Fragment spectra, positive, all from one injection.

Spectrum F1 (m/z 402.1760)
219.1016	34	C13H15O3+
229.0864	33
247.0969	44
261.1119	42	C15H17O4+
279.1226	44	C15H19O5+
289.1067	56	C16H17O5+
293.1013	35	C15H17O6+
307.1169	78	C16H19O6+ loss of C2H9NO3
317.1020	33	C17H17O6+ loss of CH11NO3
321.1332	44	C17H21O6+ loss of CH7NO3
325.1281	47	C16H21O7+ loss of C2H7NO2
335.1122	52	C17H19O7+ loss of CH9NO2
339.1432	60	C17H23O7+ loss of CH5NO2
349.1280	57	C18H21O7+ loss of 2 H2O + NH3
353.1230	53	C17H21O8+ loss of CH7NO
367.1385	100	C18H23O8+ loss of H2O + NH3
367.1760	33
385.1478	44	C18H25O9+ loss of NH3
Annotation: Likely formula C18H24O9 ([M+NH4]+, ion C18H28NO9+). Estimated probability 0.98. Observed at 5.7 min.

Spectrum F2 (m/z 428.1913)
227.1071	31	C15H15O2+
255.1012	30
273.1120	39
287.1277	47	C17H19O4+
301.1429	36	C18H21O4+
305.1379	29	C17H21O5+
315.1220	63	C18H19O5+
329.1378	36	C19H21O5+ loss of CH9NO4
333.1330	63	C18H21O6+ loss of C2H9NO3
343.1174	30	C19H19O6+ loss of CH11NO3
347.1493	53	C19H23O6+ loss of CH7NO3
351.1442	33	C18H23O7+ loss of C2H7NO2
361.1281	59	C19H21O7+ loss of CH9NO2
365.1597	56	C19H25O7+ loss of CH5NO2
375.1434	60	C20H23O7+ loss of 2 H2O + NH3
379.1392	45	C19H23O8+ loss of CH7NO
393.1542	100	C20H25O8+ loss of H2O + NH3
411.1674	58
Annotation: Likely formula C20H26O9 ([M+NH4]+, ion C20H30NO9+). Estimated probability 0.98. Observed at 5.7 min.

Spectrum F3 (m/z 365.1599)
157.1012	58	C12H13+
185.0960	46	C13H13O+
199.1118	57	C14H15O+
213.1270	49	C15H17O+
227.1066	65	C15H15O2+
241.1224	58	C16H17O2+
245.1172	52	C15H17O3+
259.1327	70	C16H19O3+
269.1168	47	C17H17O3+ loss of C2H8O4
273.1121	49	C16H17O4+ loss of C3H8O3
287.1278	89	C17H19O4+ loss of C2H6O3
301.1432	63	C18H21O4+ loss of CH2O2 + H2O
305.1390	52	C17H21O5+ loss of C2H4O2
319.1542	64	C18H23O5+ loss of CH2O2
329.1381	46	C19H21O5+ loss of 2 H2O
333.1367	51
347.1492	94	C19H23O6+ loss of H2O
365.1606	100	C19H25O7+ (precursor)
Annotation: Ion formula C19H25O7+; adduct and structure open. Estimated probability 1.00. Observed at 5.7 min.

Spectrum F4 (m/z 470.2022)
269.1171	38
297.1118	30
311.1272	47	C19H19O4+
315.1220	43
329.1385	70	C19H21O5+
339.1245	30
343.1171	31	C19H19O6+
343.1513	38
357.1331	58	C20H21O6+
371.1488	43	C21H23O6+ loss of CH9NO4
375.1441	70	C20H23O7+ loss of C2H9NO3
389.1602	73	C21H25O7+ loss of CH7NO3
403.1382	72	C21H23O8+ loss of CH9NO2
407.1721	31
417.1502	65
421.1491	47	C21H25O9+ loss of CH7NO
435.1643	100	C22H27O9+ loss of H2O + NH3
453.1761	38	C22H29O10+ loss of NH3
Annotation: Likely formula C22H28O10 ([M+NH4]+, ion C22H32NO10+). Estimated probability 0.94. Observed at 5.7 min.

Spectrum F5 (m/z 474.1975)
231.1019	49	C14H15O3+
259.0966	53	C15H15O4+
273.1121	51
301.1065	74
315.1225	54	C18H19O5+
319.1173	67
329.1017	53	C18H17O6+
333.1332	61	C18H21O6+
347.1123	60	C18H19O7+
361.1261	86
365.1219	66	C18H21O8+
379.1391	91	C19H23O8+ loss of C2H9NO3
389.1199	53
393.1556	68	C20H25O8+ loss of CH7NO3
407.1325	100	C20H23O9+ loss of CH9NO2
421.1406	52
425.1442	64	C20H25O10+ loss of CH7NO
439.1564	99
Annotation: Likely formula C21H28O11 ([M+NH4]+, ion C21H32NO11+). Estimated probability 0.92. Observed at 5.7 min.

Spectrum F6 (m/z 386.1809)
203.1068	21	C13H15O2+
231.1018	28
245.1171	39	C15H17O3+
263.1277	24	C15H19O4+
273.1121	43	C16H17O4+
277.1068	21	C15H17O5+
277.1431	20	C16H21O4+
287.1277	25	C17H19O4+ loss of CH9NO4
291.1224	51	C16H19O5+ loss of C2H9NO3
305.1378	47	C17H21O5+ loss of CH7NO3
309.1328	32	C16H21O6+ loss of C2H7NO2
319.1174	43	C17H19O6+ loss of CH9NO2
323.1489	50	C17H23O6+ loss of CH5NO2
333.1329	45	C18H21O6+ loss of 2 H2O + NH3
333.1698	22
337.1279	39	C17H21O7+ loss of CH7NO
351.1438	100	C18H23O7+ loss of H2O + NH3
369.1544	55	C18H25O8+ loss of NH3
Annotation: Likely formula C18H24O8 ([M+NH4]+, ion C18H28NO8+). Estimated probability 0.98. Observed at 5.7 min.

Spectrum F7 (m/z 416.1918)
243.1017	42
247.0970	35
261.1120	45
275.1275	41	C16H19O4+
289.1067	44	C16H17O5+
303.1225	61	C17H19O5+
307.1170	39	C16H19O6+
317.1379	35	C18H21O5+ loss of CH9NO4
321.1331	77	C17H21O6+ loss of C2H9NO3
331.1174	33	C18H19O6+ loss of CH11NO3
335.1486	55	C18H23O6+ loss of CH7NO3
349.1282	67	C18H21O7+ loss of CH9NO2
353.1225	32	C17H21O8+ loss of C2H9NO
353.1599	49	C18H25O7+ loss of CH5NO2
363.1437	57	C19H23O7+ loss of 2 H2O + NH3
367.1391	54	C18H23O8+ loss of CH7NO
381.1542	100	C19H25O8+ loss of H2O + NH3
399.1688	45
Annotation: Likely formula C19H26O9 ([M+NH4]+, ion C19H30NO9+). Estimated probability 0.98. Observed at 5.7 min.

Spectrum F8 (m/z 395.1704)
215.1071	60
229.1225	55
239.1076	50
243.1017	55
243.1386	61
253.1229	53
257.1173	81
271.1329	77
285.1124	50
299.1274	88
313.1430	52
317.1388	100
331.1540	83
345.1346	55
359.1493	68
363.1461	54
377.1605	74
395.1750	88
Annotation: No confident match or formula. Observed at 5.7 min.

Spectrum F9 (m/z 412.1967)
257.1171	26
271.1328	29	C17H19O3+
289.1434	26	C17H21O4+
299.1275	35	C18H19O4+
303.1223	25	C17H19O5+
313.1432	30	C19H21O4+ loss of CH9NO4
317.1014	23	C17H17O6+ loss of C3H13NO2
317.1386	43	C18H21O5+ loss of C2H9NO3
331.1540	47	C19H23O5+ loss of CH7NO3
345.1337	37	C19H21O6+ loss of CH9NO2
349.1277	27	C18H21O7+ loss of C2H9NO
349.1653	36	C19H25O6+ loss of CH5NO2
359.1490	51	C20H23O6+ loss of 2 H2O + NH3
363.1454	28	C19H23O7+ loss of CH7NO
377.1212	30
377.1598	100	C20H25O7+ loss of H2O + NH3
395.1320	29
395.1705	52	C20H27O8+ loss of NH3
Annotation: Likely formula C20H26O8 ([M+NH4]+, ion C20H30NO8+). Estimated probability 0.99. Observed at 5.7 min.

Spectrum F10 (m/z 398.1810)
215.1069	20	C14H15O2+
243.1019	20
257.1171	27	C16H17O3+
271.1331	24	C17H19O3+
275.1277	24	C16H19O4+
285.1122	27	C17H17O4+
289.1432	19	C17H21O4+
303.1226	47	C17H19O5+ loss of C2H9NO3
317.1386	41	C18H21O5+ loss of CH7NO3
321.1333	21	C17H21O6+ loss of C2H7NO2
331.1177	30	C18H19O6+ loss of CH9NO2
335.1489	53	C18H23O6+ loss of CH5NO2
345.1327	34	C19H21O6+ loss of 2 H2O + NH3
345.1707	27
349.1287	36	C18H21O7+ loss of CH7NO
363.1439	100	C19H23O7+ loss of H2O + NH3
363.1817	27
381.1539	66	C19H25O8+ loss of NH3
Annotation: Likely formula C19H24O8 ([M+NH4]+, ion C19H28NO8+). Estimated probability 0.99. Observed at 5.7 min.

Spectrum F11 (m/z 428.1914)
227.1070	27	C15H15O2+
269.1173	27	C17H17O3+
273.1119	41
287.1276	40	C17H19O4+
301.1068	31	C17H17O5+
315.1222	53	C18H19O5+
319.1174	28	C17H19O6+
329.1383	31	C19H21O5+ loss of CH9NO4
333.1330	54	C18H21O6+ loss of C2H9NO3
343.1176	28	C19H19O6+ loss of CH11NO3
347.1489	56	C19H23O6+ loss of CH7NO3
351.1443	34	C18H23O7+ loss of C2H7NO2
361.1288	50	C19H21O7+ loss of CH9NO2
365.1594	45	C19H25O7+ loss of CH5NO2
375.1431	55	C20H23O7+ loss of 2 H2O + NH3
379.1390	49	C19H23O8+ loss of CH7NO
393.1540	100	C20H25O8+ loss of H2O + NH3
411.1666	56	C20H27O9+ loss of NH3
Annotation: Likely formula C20H26O9 ([M+NH4]+, ion C20H30NO9+). Estimated probability 0.97. Observed at 5.8 min.

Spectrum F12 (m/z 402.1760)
229.0859	33
247.0966	48
261.1118	46	C15H17O4+
265.1069	37	C14H17O5+
279.1225	46	C15H19O5+
289.1067	60	C16H17O5+
293.1013	34	C15H17O6+
307.1170	80	C16H19O6+ loss of C2H9NO3
321.1330	57	C17H21O6+ loss of CH7NO3
325.1275	51	C16H21O7+ loss of C2H7NO2
335.1116	50	C17H19O7+ loss of CH9NO2
339.1438	62	C17H23O7+ loss of CH5NO2
349.1274	39	C18H21O7+ loss of 2 H2O + NH3
349.1646	45
353.1233	51	C17H21O8+ loss of CH7NO
367.1384	100	C18H23O8+ loss of H2O + NH3
367.1762	44
385.1464	35
Annotation: Likely formula C18H24O9 ([M+NH4]+, ion C18H28NO9+). Estimated probability 0.98. Observed at 5.8 min.

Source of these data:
Source given for the study: environmental samples
Acquired on: Q Exactive
Study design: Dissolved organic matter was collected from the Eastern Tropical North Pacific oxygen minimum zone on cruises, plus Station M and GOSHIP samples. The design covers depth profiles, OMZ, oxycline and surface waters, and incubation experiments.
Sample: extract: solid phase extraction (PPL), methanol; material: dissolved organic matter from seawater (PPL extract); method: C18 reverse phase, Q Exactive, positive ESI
Dataset: Lab ETNP 2017 and 2018
